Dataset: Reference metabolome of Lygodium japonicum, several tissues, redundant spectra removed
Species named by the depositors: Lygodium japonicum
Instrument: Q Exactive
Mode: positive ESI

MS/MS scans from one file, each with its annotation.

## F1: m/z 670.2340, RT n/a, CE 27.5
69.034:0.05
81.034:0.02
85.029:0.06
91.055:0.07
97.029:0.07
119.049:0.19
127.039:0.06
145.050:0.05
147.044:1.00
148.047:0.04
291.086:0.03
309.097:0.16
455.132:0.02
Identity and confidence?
Ion C30H40NO16+, likely [M+NH4]+ of C30H36O16; structure open.
Fragment ions: 69.034 C4H5O+; 85.029 C4H5O2+; 91.055 C7H7+; 97.029 C5H5O2+; 119.049 C8H7O+; 127.039 C6H7O3+; 145.050 C6H9O4+; 147.044 C9H7O2+; 309.097 C15H17O7+

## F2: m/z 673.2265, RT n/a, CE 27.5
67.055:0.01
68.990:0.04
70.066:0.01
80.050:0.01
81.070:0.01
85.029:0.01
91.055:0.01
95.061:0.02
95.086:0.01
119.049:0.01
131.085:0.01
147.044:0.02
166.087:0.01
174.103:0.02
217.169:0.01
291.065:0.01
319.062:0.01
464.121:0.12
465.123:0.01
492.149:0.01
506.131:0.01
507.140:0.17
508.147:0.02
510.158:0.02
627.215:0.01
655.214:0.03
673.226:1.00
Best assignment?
C30H37ClF3N4O8+ fits the precursor and fragments; [M+H]+ of C30H36ClF3N4O8. Structure not assigned.
Fragment ions: 68.990 CH3ClF+; 85.029 C4H5O2+; 119.049 C8H7O+; 166.087 C9H12NO2+; 174.103 C10H12N3+; 464.121 C19H22ClF3N3O5+; 510.158 C28H24ClF3N3O+ (loss of C2H13NO7); 655.214 C30H35ClF3N4O7+ (loss of H2O); 673.226 C30H37ClF3N4O8+ precursor

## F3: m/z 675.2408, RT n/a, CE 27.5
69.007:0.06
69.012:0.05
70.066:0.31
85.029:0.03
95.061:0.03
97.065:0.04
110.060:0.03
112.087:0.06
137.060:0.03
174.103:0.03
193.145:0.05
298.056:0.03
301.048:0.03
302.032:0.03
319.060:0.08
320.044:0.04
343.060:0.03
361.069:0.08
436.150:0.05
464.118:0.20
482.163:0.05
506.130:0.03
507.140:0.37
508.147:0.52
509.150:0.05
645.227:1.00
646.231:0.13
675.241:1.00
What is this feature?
Unknown.
